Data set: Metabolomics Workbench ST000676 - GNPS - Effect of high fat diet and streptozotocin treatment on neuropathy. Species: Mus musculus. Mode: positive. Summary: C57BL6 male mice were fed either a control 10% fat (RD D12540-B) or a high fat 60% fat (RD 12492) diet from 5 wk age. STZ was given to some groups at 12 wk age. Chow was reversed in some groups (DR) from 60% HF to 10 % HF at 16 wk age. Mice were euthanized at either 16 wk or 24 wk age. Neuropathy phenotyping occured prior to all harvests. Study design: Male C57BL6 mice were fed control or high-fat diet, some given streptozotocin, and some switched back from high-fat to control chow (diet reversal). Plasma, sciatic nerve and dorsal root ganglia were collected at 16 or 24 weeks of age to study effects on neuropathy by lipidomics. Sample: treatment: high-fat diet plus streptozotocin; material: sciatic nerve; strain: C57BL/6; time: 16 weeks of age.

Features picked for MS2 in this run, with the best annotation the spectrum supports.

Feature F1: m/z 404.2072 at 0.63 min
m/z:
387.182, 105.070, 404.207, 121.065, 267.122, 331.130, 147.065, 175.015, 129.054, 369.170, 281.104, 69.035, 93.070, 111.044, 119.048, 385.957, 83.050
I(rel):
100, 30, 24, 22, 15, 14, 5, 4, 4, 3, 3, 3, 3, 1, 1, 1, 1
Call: Likely formula C22H26O6 ([M+NH4]+, ion C22H30NO6+).
Peaks:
  404.207: precursor
  387.182: C22H27O6+ loss of NH3
  267.122: C14H19O5+
  147.065: C6H11O4+
  121.065: C8H9O+
  105.070: C8H9+
Structure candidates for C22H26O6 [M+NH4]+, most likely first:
  Cc1ccc(C2OC3COC(c4ccc(C)cc4)OC3C(C(O)CO)O2)cc1 47%
  Cc1cccc(C2OC3COC(c4cccc(C)c4)OC3C(C(O)CO)O2)c1 6%
  Cc1ccccc1C1OC2COC(c3ccccc3C)OC2C(C(O)CO)O1 5%
  Cc1ccc(C2OCC(C3OC(c4ccc(C)cc4)OC3C(O)CO)O2)cc1 4%
  other 38%

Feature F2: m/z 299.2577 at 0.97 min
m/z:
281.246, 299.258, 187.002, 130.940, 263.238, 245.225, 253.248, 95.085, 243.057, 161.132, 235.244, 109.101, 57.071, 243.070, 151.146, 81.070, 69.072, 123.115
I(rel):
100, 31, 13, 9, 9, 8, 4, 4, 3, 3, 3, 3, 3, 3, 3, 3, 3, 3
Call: Likely formula C18H34O3 ([M+H]+, ion C18H35O3+).
Peaks:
  299.258: precursor
  281.246: C18H33O2+ loss of H2O
  263.238: C18H31O+ loss of 2 H2O
  245.225: C18H29+ loss of 3 H2O
Structure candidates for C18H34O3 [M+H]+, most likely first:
  10-Oxooctadecanoic acid, CCCCCCCCC(=O)CCCCCCCCC(=O)O 16%
  FA 18:1+1O, CCCCCCCCC1OC1CCCCCCCC(=O)O 7%
  9-Oxooctadecanoic acid, CCCCCCCCCC(=O)CCCCCCCC(=O)O 4%
  8-oxo-octadecanoic acid, CCCCCCCCCCC(=O)CCCCCCC(=O)O 4%
  other 69%

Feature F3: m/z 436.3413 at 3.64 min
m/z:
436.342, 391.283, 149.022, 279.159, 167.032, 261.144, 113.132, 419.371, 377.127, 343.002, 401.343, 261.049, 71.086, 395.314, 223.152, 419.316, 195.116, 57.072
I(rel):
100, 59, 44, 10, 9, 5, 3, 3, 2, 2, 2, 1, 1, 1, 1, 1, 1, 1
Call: Likely formula C26H42O4 ([M+NH4]+, ion C26H46NO4+). Class: Benzene and substituted derivatives.
Peaks:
  436.342: precursor
  391.283: C24H39O4+ loss of C2H7N
  279.159: C16H23O4+
  149.022: C8H5O3+
  113.132: C8H17+

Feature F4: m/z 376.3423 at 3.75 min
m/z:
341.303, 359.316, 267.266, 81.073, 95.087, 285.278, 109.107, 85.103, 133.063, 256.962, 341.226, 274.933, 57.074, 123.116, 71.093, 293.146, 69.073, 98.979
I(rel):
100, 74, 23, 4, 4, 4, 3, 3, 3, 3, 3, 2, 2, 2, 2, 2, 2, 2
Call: Likely formula C21H42O4 ([M+NH4]+, ion C21H46NO4+).
Peaks:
  359.316: C21H43O4+ loss of NH3
  341.303: C21H41O3+ loss of H2O + NH3
  285.278: C18H37O2+ loss of C3H9NO2
  267.266: C18H35O+

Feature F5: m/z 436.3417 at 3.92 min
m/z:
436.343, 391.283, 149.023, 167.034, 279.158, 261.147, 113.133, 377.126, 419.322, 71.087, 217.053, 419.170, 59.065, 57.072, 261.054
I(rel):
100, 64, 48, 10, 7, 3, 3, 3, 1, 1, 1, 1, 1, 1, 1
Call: Likely formula C26H42O4 ([M+NH4]+, ion C26H46NO4+). Class: Benzene and substituted derivatives.
Peaks:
  436.343: precursor
  391.283: C24H39O4+ loss of C2H7N
  279.158: C16H23O4+
  167.034: C8H7O4+
  149.023: C8H5O3+
  113.133: C8H17+

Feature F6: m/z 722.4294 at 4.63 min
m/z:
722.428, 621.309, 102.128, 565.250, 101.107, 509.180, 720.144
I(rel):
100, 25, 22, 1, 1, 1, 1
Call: Best formula C41H52FN9O2 as [M+H]+; not identified further.
Peaks:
  722.428: precursor
  621.309: C35H38FN8O2+
  565.250: C31H30FN8O2+
  509.180: C27H22FN8O2+
  102.128: C6H16N+
  101.107: C5H13N2+

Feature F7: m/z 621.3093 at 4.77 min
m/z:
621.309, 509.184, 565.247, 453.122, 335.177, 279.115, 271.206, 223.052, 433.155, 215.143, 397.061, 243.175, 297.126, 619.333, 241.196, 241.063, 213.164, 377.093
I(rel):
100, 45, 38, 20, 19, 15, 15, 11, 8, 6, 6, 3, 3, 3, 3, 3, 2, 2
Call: Likely formula C33H50O7P2 ([M+H]+, ion C33H51O7P2+).
Peaks:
  621.309: precursor
  565.247: C29H43O7P2+ loss of C4H8
  509.184: C25H35O7P2+
  453.122: C21H27O7P2+
  433.155: C19H31O7P2+
  397.061: C17H19O7P2+
  377.093: C15H23O7P2+
  271.206: C19H27O+
  243.175: C17H23O+
  241.196: C18H25+
  241.063: C11H14O4P+
  223.052: C11H12O3P+
  215.143: C15H19O+
  213.164: C16H21+
Structure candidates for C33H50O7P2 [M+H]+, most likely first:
  CC(C)(C)c1ccc(OP2OCC3(CO2)COP(=O)(Oc2ccc(C(C)(C)C)cc2C(C)(C)C)OC3)c(C(C)(C)C)c1 30%
  CC(C)(C)c1ccc(OP2(=O)OCC3(CO2)COP(=O)(c2ccc(C(C)(C)C)cc2C(C)(C)C)OC3)c(C(C)(C)C)c1 (in silico) 4%
  other 66%

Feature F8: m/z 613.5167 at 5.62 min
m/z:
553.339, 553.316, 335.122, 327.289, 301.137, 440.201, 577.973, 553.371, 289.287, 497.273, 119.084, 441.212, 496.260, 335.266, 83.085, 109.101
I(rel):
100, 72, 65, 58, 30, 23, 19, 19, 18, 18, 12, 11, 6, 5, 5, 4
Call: Unassigned.

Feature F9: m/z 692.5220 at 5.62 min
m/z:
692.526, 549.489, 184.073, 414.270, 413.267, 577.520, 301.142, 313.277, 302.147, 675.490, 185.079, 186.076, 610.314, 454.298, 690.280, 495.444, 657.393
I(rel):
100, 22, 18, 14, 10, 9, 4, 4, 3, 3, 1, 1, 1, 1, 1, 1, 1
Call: phosphatidylcholine; PC 29:0; C37H74NO8P; [M+H]+.
Peaks:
  692.526: precursor
  675.490: C37H72O8P+ loss of NH3
  549.489: C35H65O4+
  413.267: C19H42O7P+
  313.277: C22H35N+•
  184.073: C5H15NO4P+

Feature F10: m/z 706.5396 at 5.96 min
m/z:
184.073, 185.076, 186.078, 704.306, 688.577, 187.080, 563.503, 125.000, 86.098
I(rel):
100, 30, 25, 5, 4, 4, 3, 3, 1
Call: PC 30:0, C38H76NO8P, [M+H]+; phosphatidylcholine by its class-specific fragments.
Peaks:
  184.073: C5H15NO4P+

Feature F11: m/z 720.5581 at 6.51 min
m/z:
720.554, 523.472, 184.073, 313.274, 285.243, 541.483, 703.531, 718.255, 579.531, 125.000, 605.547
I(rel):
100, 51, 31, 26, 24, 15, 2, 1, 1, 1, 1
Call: [M+NH4]+ of MGDG 14:0_16:0, C39H74O10 (rule-based lipid annotation).
Peaks:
  720.554: precursor
  703.531: C39H75O10+ loss of NH3
  541.483: C33H65O5+
  523.472: C33H63O4+
  313.274: C19H37O3+
  285.243: C17H33O3+

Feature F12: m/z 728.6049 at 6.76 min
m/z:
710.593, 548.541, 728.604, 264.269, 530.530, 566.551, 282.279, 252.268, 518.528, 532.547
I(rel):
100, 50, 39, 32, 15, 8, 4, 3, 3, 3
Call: Lipid: HexCer 18:1;O2/18:0 (C42H81NO8, [M+H]+).
Peaks:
  728.604: precursor
  710.593: C42H80NO7+ loss of H2O
  566.551: C36H72NO3+
  548.541: C36H70NO2+
  530.530: C36H68NO+
  264.269: C18H34N+

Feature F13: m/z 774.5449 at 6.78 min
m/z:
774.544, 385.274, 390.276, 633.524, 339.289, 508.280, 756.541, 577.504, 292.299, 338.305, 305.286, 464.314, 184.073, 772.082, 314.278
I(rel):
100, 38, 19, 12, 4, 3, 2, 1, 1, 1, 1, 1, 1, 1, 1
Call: Likely formula C45H76NO7P ([M+H]+, ion C45H77NO7P+). Class: Glycerophospholipids.
Peaks:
  774.544: precursor
  633.524: C43H69O3+
  508.280: C27H43NO6P+
  339.289: C21H39O3+

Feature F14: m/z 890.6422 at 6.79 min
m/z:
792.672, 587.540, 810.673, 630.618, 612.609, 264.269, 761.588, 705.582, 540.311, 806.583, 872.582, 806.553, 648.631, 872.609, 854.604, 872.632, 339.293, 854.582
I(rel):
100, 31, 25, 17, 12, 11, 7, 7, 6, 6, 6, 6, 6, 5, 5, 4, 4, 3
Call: Likely formula C48H91NO11S ([M+H]+, ion C48H92NO11S+).
Peaks:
  872.632: C48H90NO10S+ loss of H2O
  806.583: C43H84NO10S+ loss of C5H8O
  792.672: C48H90NO7+ loss of H2O4S
  761.588: C46H81O8+
  648.631: C42H82NO3+
  630.618: C42H80NO2+
  264.269: C18H34N+

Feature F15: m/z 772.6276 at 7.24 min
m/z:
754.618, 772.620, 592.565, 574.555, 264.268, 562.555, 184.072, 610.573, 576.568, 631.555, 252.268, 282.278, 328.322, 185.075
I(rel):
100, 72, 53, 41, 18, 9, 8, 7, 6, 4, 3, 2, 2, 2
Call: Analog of HexCer 35:1;O2; mass difference +58.0419, +C3H6O. So [M+H]+ of C44H85NO9. The link is tentative.
Peaks:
  754.618: C44H84NO8+ loss of H2O
  592.565: C38H74NO3+
  576.568: C38H74NO2+
  574.555: C38H72NO2+
  562.555: C37H72NO2+
  328.322: C20H42NO2+
  282.278: C18H36NO+
  264.268: C18H34N+
  252.268: C17H34N+

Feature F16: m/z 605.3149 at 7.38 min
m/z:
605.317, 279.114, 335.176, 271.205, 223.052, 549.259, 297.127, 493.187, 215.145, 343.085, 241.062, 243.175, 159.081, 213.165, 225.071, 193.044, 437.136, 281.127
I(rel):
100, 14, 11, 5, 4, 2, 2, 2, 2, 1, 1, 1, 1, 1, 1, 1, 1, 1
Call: Bis (2,4-di-tert-butylphenyl) pentaerythritol diphosphite, C33H50O6P2, [M+H]+, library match (level 2). SMILES CC(C)(C)c1ccc(OP2OCC3(CO2)COP(Oc2ccc(C(C)(C)C)cc2C(C)(C)C)OC3)c(C(C)(C)C)c1 Stereochemistry is not determined.
Peaks:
  605.317: precursor
  297.127: C22H17O+
  271.205: C19H27O+
  243.175: C17H23O+
  223.052: C11H12O3P+
  213.165: C16H21+
  159.081: C11H11O+

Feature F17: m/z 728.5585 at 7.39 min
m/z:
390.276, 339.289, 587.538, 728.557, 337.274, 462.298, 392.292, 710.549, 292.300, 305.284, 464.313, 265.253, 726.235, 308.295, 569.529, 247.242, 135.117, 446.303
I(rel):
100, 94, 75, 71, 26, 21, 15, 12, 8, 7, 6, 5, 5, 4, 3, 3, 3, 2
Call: Likely formula C41H78NO7P ([M+H]+, ion C41H79NO7P+). Class: Glycerophospholipids.
Peaks:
  728.557: precursor
  710.549: C41H77NO6P+ loss of H2O
  587.538: C39H71O3+
  464.313: C23H47NO6P+
  462.298: C23H45NO6P+
  339.289: C21H39O3+
  337.274: C21H37O3+
  305.284: C21H37O+
  292.300: C20H38N+
  265.253: C18H33O+

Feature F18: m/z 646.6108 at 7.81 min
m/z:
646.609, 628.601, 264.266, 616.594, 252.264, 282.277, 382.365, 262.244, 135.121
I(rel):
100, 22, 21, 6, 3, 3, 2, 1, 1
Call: [M+H]+ of Cer 18:1;O2/24:2, C42H79NO3 (rule-based lipid annotation).
Peaks:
  646.609: precursor
  628.601: C42H78NO2+ loss of H2O
  382.365: C24H48NO2+

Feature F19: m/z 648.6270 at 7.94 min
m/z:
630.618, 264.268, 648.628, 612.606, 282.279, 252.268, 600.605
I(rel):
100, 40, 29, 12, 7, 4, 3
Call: Cer 18:1;O2/24:1, C42H81NO3, [M+H]+; ceramide by its class-specific fragments. Double-bond positions are not determined.
Peaks:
  648.628: precursor
  630.618: C42H80NO2+ loss of H2O
  612.606: C42H78NO+ loss of 2 H2O
  282.279: C18H36NO+
  264.268: C18H34N+

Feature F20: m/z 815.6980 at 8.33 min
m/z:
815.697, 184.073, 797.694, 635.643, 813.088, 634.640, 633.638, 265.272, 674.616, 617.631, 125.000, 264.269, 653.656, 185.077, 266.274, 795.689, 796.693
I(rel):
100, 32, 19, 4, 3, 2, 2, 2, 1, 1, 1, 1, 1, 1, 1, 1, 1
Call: [M+H]+ of SM 42:1;O2, C47H95N2O6P (rule-based lipid annotation).
Peaks:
  815.697: precursor
  797.694: C47H94N2O5P+ loss of H2O
  635.643: C41H83N2O2+
  184.073: C5H15NO4P+

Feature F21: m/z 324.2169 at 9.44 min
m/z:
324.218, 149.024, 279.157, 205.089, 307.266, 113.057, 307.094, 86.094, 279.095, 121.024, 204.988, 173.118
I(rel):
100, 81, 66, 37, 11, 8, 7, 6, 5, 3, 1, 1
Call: The ion is C18H30NO4+.
Peaks:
  324.218: precursor
  279.157: C16H23O4+ loss of C2H7N
  149.024: C8H5O3+

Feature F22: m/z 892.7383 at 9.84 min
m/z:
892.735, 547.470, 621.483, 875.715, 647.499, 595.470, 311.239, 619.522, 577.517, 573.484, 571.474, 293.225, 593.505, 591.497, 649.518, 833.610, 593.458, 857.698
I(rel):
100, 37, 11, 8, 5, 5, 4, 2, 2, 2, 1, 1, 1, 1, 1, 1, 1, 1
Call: triacylglycerol; TG 54:8; C57H94O6; [M+NH4]+.
Peaks:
  892.735: precursor
  875.715: C57H95O6+ loss of NH3
  647.499: C43H67O4+
  621.483: C41H65O4+
  595.470: C39H63O4+
  577.517: C37H69O4+
  573.484: C37H65O4+
  547.470: C35H63O4+

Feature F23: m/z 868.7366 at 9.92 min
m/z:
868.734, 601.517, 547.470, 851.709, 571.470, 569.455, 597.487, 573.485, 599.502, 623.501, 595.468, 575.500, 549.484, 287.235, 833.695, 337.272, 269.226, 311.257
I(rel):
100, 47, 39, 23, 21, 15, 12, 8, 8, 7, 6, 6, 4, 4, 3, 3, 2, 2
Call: Lipid: TG 52:6 (C55H94O6, [M+NH4]+).
Peaks:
  868.734: precursor
  851.709: C55H95O6+ loss of NH3
  623.501: C41H67O4+
  601.517: C39H69O4+
  599.502: C39H67O4+
  597.487: C39H65O4+
  595.468: C39H63O4+
  575.500: C37H67O4+
  573.485: C37H65O4+
  571.470: C37H63O4+
  569.455: C37H61O4+
  549.484: C35H65O4+
  547.470: C35H63O4+
  337.272: C21H37O3+
  311.257: C19H35O3+
  287.235: C20H31O+
  269.226: C20H29+

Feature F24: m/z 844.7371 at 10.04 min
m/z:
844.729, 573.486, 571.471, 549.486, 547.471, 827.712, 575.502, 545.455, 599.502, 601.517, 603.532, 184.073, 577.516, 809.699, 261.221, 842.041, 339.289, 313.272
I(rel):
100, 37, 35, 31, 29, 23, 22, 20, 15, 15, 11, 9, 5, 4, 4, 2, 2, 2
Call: [M+NH4]+ of TG 50:4, C53H94O6 (rule-based lipid annotation).
Peaks:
  844.729: precursor
  827.712: C53H95O6+ loss of NH3
  809.699: C53H93O5+ loss of H2O + NH3
  603.532: C39H71O4+
  601.517: C39H69O4+
  599.502: C39H67O4+
  577.516: C37H69O4+
  575.502: C37H67O4+
  573.486: C37H65O4+
  571.471: C37H63O4+
  549.486: C35H65O4+
  547.471: C35H63O4+
  545.455: C35H61O4+
  339.289: C21H39O3+
  313.272: C19H37O3+
  261.221: C18H29O+

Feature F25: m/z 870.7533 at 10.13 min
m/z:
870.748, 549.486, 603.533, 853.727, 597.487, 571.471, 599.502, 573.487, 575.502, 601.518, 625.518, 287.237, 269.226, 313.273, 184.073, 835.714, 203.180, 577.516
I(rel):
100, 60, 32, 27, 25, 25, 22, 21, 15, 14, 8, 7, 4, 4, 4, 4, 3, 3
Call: Lipid: TG 52:5 (C55H96O6, [M+NH4]+).
Peaks:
  870.748: precursor
  853.727: C55H97O6+ loss of NH3
  835.714: C55H95O5+ loss of H2O + NH3
  625.518: C41H69O4+
  603.533: C39H71O4+
  601.518: C39H69O4+
  599.502: C39H67O4+
  597.487: C39H65O4+
  577.516: C37H69O4+
  575.502: C37H67O4+
  573.487: C37H65O4+
  571.471: C37H63O4+
  549.486: C35H65O4+
  313.273: C19H37O3+
  287.237: C20H31O+
  269.226: C20H29+
  203.180: C15H23+

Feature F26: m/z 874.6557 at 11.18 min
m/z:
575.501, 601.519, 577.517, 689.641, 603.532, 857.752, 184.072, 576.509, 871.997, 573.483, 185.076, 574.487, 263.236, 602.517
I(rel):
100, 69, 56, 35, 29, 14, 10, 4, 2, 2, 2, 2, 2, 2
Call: phosphatidylserine; PS 42:1; C48H92NO10P; [M+H]+.
Peaks:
  689.641: C45H85O4+
  603.532: C39H71O4+
  601.519: C39H69O4+
  577.517: C37H69O4+
  575.501: C37H67O4+

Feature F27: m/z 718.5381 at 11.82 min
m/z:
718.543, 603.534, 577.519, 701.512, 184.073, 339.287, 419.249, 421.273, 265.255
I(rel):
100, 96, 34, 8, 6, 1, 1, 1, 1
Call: The ion is C39H77NO8P+.
Peaks:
  718.543: precursor
  701.512: C39H74O8P+ loss of NH3
  577.519: C37H69O4+
  184.073: C5H15NO4P+

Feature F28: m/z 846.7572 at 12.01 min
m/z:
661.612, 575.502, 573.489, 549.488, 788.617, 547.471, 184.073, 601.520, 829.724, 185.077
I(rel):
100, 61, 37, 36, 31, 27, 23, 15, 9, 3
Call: [M+NH4]+ of TG 50:3, C53H96O6 (rule-based lipid annotation).
Peaks:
  829.724: C53H97O6+ loss of NH3
  661.612: C43H81O4+
  601.520: C39H69O4+
  575.502: C37H67O4+
  573.489: C37H65O4+
  549.488: C35H65O4+
  547.471: C35H63O4+

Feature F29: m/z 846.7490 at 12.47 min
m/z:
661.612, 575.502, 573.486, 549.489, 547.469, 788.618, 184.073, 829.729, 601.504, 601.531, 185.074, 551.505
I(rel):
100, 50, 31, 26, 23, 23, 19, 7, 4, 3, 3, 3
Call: [M+NH4]+ of TG 50:3, C53H96O6 (rule-based lipid annotation).
Peaks:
  829.729: C53H97O6+ loss of NH3
  661.612: C43H81O4+
  575.502: C37H67O4+
  573.486: C37H65O4+
  549.489: C35H65O4+
  547.469: C35H63O4+
